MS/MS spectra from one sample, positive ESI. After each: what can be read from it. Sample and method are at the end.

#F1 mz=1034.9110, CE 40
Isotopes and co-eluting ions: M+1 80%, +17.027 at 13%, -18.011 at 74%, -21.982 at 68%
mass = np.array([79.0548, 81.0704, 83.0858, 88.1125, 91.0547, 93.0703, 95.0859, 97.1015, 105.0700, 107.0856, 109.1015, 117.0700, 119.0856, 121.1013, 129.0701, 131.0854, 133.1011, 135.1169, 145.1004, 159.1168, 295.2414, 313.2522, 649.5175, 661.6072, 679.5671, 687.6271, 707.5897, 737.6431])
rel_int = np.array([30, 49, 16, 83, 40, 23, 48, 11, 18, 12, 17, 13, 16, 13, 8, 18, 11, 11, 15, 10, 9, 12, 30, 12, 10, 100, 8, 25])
Composition C67H120NO6+; not identified further. Class: Glycerolipids. RT = 1012 s.
Fragment ions: 79.0548 = C6H7+; 81.0704 = C6H9+; 83.0858 = C6H11+; 91.0547 = C7H7+; 93.0703 = C7H9+; 95.0859 = C7H11+; 97.1015 = C7H13+; 105.0700 = C8H9+; 107.0856 = C8H11+; 109.1015 = C8H13+; 117.0700 = C9H9+; 119.0856 = C9H11+; 121.1013 = C9H13+; 129.0701 = C10H9+; 131.0854 = C10H11+; 133.1011 = C10H13+; 135.1169 = C10H15+; 159.1168 = C12H15+; 295.2414 = C22H31+; 313.2522 = C22H33O+; 649.5175 = C43H69O4+; 679.5671 = C45H75O4+; 687.6271 = C45H83O4+; 737.6431 = C49H85O4+

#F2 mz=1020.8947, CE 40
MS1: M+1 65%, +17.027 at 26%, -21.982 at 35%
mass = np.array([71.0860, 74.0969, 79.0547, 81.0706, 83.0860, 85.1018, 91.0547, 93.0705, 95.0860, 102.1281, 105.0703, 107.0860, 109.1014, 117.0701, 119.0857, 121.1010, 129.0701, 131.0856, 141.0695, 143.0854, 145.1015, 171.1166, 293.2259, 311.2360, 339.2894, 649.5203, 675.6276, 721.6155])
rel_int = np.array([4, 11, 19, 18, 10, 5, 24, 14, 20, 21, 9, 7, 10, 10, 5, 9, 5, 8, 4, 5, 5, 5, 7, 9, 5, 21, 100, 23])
Composition C66H118NO6+; not identified further. Class: Glycerolipids. RT = 1012 s.
Fragment ions: 71.0860 = C5H11+; 79.0547 = C6H7+; 81.0706 = C6H9+; 83.0860 = C6H11+; 85.1018 = C6H13+; 91.0547 = C7H7+; 93.0705 = C7H9+; 95.0860 = C7H11+; 105.0703 = C8H9+; 107.0860 = C8H11+; 109.1014 = C8H13+; 117.0701 = C9H9+; 119.0857 = C9H11+; 121.1010 = C9H13+; 129.0701 = C10H9+; 131.0856 = C10H11+; 141.0695 = C11H9+; 143.0854 = C11H11+; 145.1015 = C11H13+; 171.1166 = C13H15+; 293.2259 = C22H29+; 339.2894 = C21H39O3+; 649.5203 = C43H69O4+; 675.6276 = C44H83O4+; 721.6155 = C48H81O4+

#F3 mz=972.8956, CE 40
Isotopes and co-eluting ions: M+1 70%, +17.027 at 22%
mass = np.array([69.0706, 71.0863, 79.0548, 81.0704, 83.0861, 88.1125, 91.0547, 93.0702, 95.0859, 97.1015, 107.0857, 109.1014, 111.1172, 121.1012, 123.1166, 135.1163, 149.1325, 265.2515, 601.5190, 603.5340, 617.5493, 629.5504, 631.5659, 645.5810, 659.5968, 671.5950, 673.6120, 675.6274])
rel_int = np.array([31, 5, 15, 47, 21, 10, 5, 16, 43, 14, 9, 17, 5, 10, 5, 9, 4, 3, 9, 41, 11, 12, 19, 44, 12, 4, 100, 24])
[M+NH4]+ of TG 59:3, C62H114O6 (rule-based lipid annotation). RT = 1018 s.
Fragment ions: 69.0706 = C5H9+; 71.0863 = C5H11+; 79.0548 = C6H7+; 81.0704 = C6H9+; 83.0861 = C6H11+; 88.1125 = C5H14N+; 91.0547 = C7H7+; 93.0702 = C7H9+; 95.0859 = C7H11+; 97.1015 = C7H13+; 107.0857 = C8H11+; 109.1014 = C8H13+; 111.1172 = C8H15+; 121.1012 = C9H13+; 123.1166 = C9H15+; 135.1163 = C10H15+; 601.5190 = C39H69O4+; 603.5340 = C39H71O4+; 617.5493 = C40H73O4+; 629.5504 = C41H73O4+; 631.5659 = C41H75O4+; 645.5810 = C42H77O4+; 659.5968 = C43H79O4+; 673.6120 = C44H81O4+; 675.6274 = C44H83O4+

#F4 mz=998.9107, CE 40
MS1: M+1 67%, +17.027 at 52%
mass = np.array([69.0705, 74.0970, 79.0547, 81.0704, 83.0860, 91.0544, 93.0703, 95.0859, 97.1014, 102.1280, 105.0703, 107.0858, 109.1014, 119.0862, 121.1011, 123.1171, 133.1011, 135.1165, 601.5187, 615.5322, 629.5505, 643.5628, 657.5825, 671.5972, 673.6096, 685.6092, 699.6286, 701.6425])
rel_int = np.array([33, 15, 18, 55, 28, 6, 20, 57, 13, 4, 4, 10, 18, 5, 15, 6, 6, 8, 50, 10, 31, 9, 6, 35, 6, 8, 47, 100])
Composition C64H120NO6+; not identified further. Class: Glycerolipids. RT = 1020 s.
Fragment ions: 69.0705 = C5H9+; 79.0547 = C6H7+; 81.0704 = C6H9+; 83.0860 = C6H11+; 91.0544 = C7H7+; 93.0703 = C7H9+; 95.0859 = C7H11+; 97.1014 = C7H13+; 105.0703 = C8H9+; 107.0858 = C8H11+; 109.1014 = C8H13+; 119.0862 = C9H11+; 121.1011 = C9H13+; 123.1171 = C9H15+; 133.1011 = C10H13+; 135.1165 = C10H15+; 601.5187 = C39H69O4+; 629.5505 = C41H73O4+; 657.5825 = C43H77O4+; 671.5972 = C44H79O4+; 699.6286 = C46H83O4+; 701.6425 = C46H85O4+

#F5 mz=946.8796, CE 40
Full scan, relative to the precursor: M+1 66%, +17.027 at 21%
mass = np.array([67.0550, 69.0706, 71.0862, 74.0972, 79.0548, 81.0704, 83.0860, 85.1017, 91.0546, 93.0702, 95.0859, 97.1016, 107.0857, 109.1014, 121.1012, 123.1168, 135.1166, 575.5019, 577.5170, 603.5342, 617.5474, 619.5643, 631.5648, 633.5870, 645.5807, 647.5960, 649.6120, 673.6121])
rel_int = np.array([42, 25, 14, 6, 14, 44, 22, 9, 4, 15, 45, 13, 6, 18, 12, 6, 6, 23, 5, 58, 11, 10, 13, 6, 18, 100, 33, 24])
triacylglycerol; TG 57:2; C60H112O6; [M+NH4]+. Only the total of carbons and double bonds is known. RT = 1021 s.
Fragment ions: 67.0550 = C5H7+; 69.0706 = C5H9+; 71.0862 = C5H11+; 74.0972 = C4H12N+; 79.0548 = C6H7+; 81.0704 = C6H9+; 83.0860 = C6H11+; 85.1017 = C6H13+; 91.0546 = C7H7+; 93.0702 = C7H9+; 95.0859 = C7H11+; 97.1016 = C7H13+; 107.0857 = C8H11+; 109.1014 = C8H13+; 121.1012 = C9H13+; 123.1168 = C9H15+; 135.1166 = C10H15+; 575.5019 = C37H67O4+; 603.5342 = C39H71O4+; 631.5648 = C41H75O4+; 633.5870 = C41H77O4+; 645.5807 = C42H77O4+; 647.5960 = C42H79O4+; 649.6120 = C42H81O4+; 673.6121 = C44H81O4+

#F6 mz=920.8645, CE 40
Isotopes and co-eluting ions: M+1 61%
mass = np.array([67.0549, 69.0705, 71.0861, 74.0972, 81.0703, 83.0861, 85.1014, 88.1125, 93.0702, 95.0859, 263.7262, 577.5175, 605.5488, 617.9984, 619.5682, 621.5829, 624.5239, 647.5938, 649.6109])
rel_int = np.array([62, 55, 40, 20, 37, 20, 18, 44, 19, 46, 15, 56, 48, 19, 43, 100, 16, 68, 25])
Composition C58H114NO6+; not identified further. Class: Glycerolipids. RT = 1023 s.
Fragment ions: 67.0549 = C5H7+; 69.0705 = C5H9+; 71.0861 = C5H11+; 81.0703 = C6H9+; 83.0861 = C6H11+; 85.1014 = C6H13+; 93.0702 = C7H9+; 95.0859 = C7H11+; 605.5488 = C39H73O4+; 619.5682 = C40H75O4+; 621.5829 = C40H77O4+; 624.5239 = C37H70NO6+

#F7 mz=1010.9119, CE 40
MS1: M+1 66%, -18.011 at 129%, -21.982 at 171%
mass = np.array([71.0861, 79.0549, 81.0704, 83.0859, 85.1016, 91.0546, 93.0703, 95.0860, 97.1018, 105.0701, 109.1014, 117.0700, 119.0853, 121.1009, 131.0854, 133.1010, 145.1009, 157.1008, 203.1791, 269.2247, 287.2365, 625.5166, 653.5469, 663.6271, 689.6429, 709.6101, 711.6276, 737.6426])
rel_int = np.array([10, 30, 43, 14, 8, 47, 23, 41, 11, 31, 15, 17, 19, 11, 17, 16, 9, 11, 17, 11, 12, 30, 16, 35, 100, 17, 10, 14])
Ion formula probably C65H120NO6+. RT = 1023 s.
Fragment ions: 71.0861 = C5H11+; 79.0549 = C6H7+; 81.0704 = C6H9+; 83.0859 = C6H11+; 85.1016 = C6H13+; 91.0546 = C7H7+; 93.0703 = C7H9+; 95.0860 = C7H11+; 97.1018 = C7H13+; 105.0701 = C8H9+; 109.1014 = C8H13+; 117.0700 = C9H9+; 119.0853 = C9H11+; 121.1009 = C9H13+; 131.0854 = C10H11+; 133.1010 = C10H13+; 145.1009 = C11H13+; 157.1008 = C12H13+; 203.1791 = C15H23+; 287.2365 = C20H31O+; 663.6271 = C43H83O4+; 689.6429 = C45H85O4+; 711.6276 = C47H83O4+; 737.6426 = C49H85O4+

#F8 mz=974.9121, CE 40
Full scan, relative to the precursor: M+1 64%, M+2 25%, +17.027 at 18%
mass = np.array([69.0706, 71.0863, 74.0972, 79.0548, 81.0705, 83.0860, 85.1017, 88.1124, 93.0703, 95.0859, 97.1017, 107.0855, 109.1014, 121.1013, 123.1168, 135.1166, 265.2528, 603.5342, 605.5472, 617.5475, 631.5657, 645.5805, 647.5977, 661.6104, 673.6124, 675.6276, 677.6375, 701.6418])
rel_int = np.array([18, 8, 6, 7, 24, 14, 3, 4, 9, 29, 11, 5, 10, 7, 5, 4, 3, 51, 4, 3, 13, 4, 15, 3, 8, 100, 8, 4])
Lipid: TG 59:2 (C62H116O6, [M+NH4]+). RT = 1034 s.
Fragment ions: 69.0706 = C5H9+; 71.0863 = C5H11+; 74.0972 = C4H12N+; 79.0548 = C6H7+; 81.0705 = C6H9+; 83.0860 = C6H11+; 93.0703 = C7H9+; 95.0859 = C7H11+; 97.1017 = C7H13+; 107.0855 = C8H11+; 109.1014 = C8H13+; 121.1013 = C9H13+; 123.1168 = C9H15+; 603.5342 = C39H71O4+; 631.5657 = C41H75O4+; 647.5977 = C42H79O4+; 673.6124 = C44H81O4+; 675.6276 = C44H83O4+

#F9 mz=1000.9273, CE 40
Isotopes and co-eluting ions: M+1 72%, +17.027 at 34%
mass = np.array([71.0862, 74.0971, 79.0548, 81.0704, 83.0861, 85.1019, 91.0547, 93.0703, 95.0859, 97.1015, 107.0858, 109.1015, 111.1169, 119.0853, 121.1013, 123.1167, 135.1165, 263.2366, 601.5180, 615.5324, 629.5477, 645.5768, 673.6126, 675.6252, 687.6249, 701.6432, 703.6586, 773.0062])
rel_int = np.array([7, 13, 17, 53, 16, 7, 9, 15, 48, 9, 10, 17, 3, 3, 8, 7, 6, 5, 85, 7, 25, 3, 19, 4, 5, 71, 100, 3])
Composition C64H122NO6+; not identified further. Class: Glycerolipids. RT = 1035 s.
Fragment ions: 71.0862 = C5H11+; 79.0548 = C6H7+; 81.0704 = C6H9+; 83.0861 = C6H11+; 85.1019 = C6H13+; 91.0547 = C7H7+; 93.0703 = C7H9+; 95.0859 = C7H11+; 97.1015 = C7H13+; 107.0858 = C8H11+; 109.1015 = C8H13+; 121.1013 = C9H13+; 123.1167 = C9H15+; 135.1165 = C10H15+; 263.2366 = C18H31O+; 601.5180 = C39H69O4+; 673.6126 = C44H81O4+; 701.6432 = C46H85O4+; 703.6586 = C46H87O4+

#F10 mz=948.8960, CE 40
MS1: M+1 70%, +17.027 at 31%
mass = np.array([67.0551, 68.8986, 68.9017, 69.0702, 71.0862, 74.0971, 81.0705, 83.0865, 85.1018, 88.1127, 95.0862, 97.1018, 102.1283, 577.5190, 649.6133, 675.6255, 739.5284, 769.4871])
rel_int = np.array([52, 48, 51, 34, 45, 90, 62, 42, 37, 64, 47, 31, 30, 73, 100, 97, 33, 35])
Composition C60H118NO6+; not identified further. Class: Glycerolipids. RT = 1036 s.
Fragment ions: 67.0551 = C5H7+; 69.0702 = C5H9+; 71.0862 = C5H11+; 81.0705 = C6H9+; 83.0865 = C6H11+; 85.1018 = C6H13+; 95.0862 = C7H11+; 97.1018 = C7H13+; 577.5190 = C37H69O4+; 649.6133 = C42H81O4+

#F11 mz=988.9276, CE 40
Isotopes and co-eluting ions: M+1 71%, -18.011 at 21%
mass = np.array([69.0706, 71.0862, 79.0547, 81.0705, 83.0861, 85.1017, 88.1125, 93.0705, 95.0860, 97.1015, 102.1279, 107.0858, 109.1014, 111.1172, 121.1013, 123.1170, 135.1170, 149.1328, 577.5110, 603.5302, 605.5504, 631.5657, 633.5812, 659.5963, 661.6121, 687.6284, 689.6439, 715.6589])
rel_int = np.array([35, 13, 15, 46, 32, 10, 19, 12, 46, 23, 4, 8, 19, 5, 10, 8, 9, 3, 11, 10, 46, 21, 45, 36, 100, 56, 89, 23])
Composition C63H122NO6+; not identified further. Class: Glycerolipids. RT = 1037 s.
Fragment ions: 69.0706 = C5H9+; 71.0862 = C5H11+; 79.0547 = C6H7+; 81.0705 = C6H9+; 83.0861 = C6H11+; 85.1017 = C6H13+; 93.0705 = C7H9+; 95.0860 = C7H11+; 97.1015 = C7H13+; 107.0858 = C8H11+; 109.1014 = C8H13+; 111.1172 = C8H15+; 121.1013 = C9H13+; 123.1170 = C9H15+; 135.1170 = C10H15+; 577.5110 = C36H67NO4+•; 605.5504 = C39H73O4+; 631.5657 = C41H75O4+; 633.5812 = C41H77O4+; 659.5963 = C43H79O4+; 661.6121 = C43H81O4+; 687.6284 = C45H83O4+; 689.6439 = C45H85O4+; 715.6589 = C47H87O4+

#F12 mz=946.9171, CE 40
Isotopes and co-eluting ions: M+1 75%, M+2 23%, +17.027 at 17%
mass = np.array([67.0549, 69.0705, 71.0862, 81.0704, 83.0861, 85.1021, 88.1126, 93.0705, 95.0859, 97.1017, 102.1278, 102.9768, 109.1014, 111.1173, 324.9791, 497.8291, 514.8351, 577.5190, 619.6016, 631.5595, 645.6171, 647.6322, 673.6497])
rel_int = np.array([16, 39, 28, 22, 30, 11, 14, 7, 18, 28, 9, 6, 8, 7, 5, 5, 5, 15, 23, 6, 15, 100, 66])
Ion formula probably C61H120NO5+. RT = 1046 s.
Fragment ions: 67.0549 = C5H7+; 69.0705 = C5H9+; 71.0862 = C5H11+; 81.0704 = C6H9+; 83.0861 = C6H11+; 85.1021 = C6H13+; 93.0705 = C7H9+; 95.0859 = C7H11+; 97.1017 = C7H13+; 109.1014 = C8H13+; 111.1173 = C8H15+; 577.5190 = C37H69O4+; 619.6016 = C41H79O3+; 645.6171 = C43H81O3+; 647.6322 = C43H83O3+; 673.6497 = C45H85O3+

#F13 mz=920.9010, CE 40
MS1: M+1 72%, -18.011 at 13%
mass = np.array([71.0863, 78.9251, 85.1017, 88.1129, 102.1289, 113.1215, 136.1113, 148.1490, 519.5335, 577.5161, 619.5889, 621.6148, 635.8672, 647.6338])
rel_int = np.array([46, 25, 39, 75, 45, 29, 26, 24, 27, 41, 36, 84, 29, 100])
Composition C59H118NO5+; not identified further. Class: Glycerolipids. RT = 1049 s.
Fragment ions: 71.0863 = C5H11+; 85.1017 = C6H13+; 647.6338 = C43H83O3+

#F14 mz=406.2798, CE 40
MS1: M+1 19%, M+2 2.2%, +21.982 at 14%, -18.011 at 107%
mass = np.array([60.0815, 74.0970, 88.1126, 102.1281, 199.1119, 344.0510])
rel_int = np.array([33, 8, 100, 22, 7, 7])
Formula only (level 4): ion C20H40NO7+; adduct uncertain. RT = 1066 s.
Fragment ions: 199.1119 = C14H15O+

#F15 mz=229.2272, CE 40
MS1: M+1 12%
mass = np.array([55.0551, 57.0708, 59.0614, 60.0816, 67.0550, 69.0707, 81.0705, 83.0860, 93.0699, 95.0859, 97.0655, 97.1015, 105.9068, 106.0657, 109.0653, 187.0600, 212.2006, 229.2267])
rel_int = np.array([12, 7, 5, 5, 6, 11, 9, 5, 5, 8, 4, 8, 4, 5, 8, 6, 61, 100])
C13H29N2O+; most likely C13H28N2O as [M+H]+. No structure assigned. RT = 1137 s.
Fragment ions: 55.0551 = C4H7+; 57.0708 = C4H9+; 59.0614 = C2H7N2+; 60.0816 = C3H10N+; 67.0550 = C5H7+; 69.0707 = C5H9+; 81.0705 = C6H9+; 83.0860 = C6H11+; 93.0699 = C7H9+; 95.0859 = C7H11+; 97.0655 = C6H9O+; 97.1015 = C7H13+; 109.0653 = C7H9O+; 212.2006 = C13H26NO+ loss of NH3; 229.2267 = C13H29N2O+ (precursor)

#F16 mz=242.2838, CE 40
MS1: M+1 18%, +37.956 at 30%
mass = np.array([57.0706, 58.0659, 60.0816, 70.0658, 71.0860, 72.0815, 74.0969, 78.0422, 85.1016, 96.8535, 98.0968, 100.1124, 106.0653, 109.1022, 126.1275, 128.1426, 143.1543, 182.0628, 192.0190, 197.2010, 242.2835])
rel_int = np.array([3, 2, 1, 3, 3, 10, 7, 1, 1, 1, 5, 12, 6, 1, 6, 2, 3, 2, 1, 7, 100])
Composition C16H36N+; not identified further. Class: Organonitrogen compounds. RT = 1139 s.
Fragment ions: 57.0706 = C4H9+; 58.0659 = C3H8N+; 60.0816 = C3H10N+; 71.0860 = C5H11+; 72.0815 = C4H10N+; 74.0969 = C4H12N+; 85.1016 = C6H13+; 100.1124 = C6H14N+; 242.2835 = C16H36N+ (precursor)

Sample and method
Source: Mus musculus
Mass spectrometer: Thermo Q Exactive Plus Orbitrap
Treatment: transverse aortic constriction
Genotype: Fgf21 floxed control (wild type)
Material: heart
Time: 2 weeks post-surgery
Method: positive ion mode, reversed phase C18
This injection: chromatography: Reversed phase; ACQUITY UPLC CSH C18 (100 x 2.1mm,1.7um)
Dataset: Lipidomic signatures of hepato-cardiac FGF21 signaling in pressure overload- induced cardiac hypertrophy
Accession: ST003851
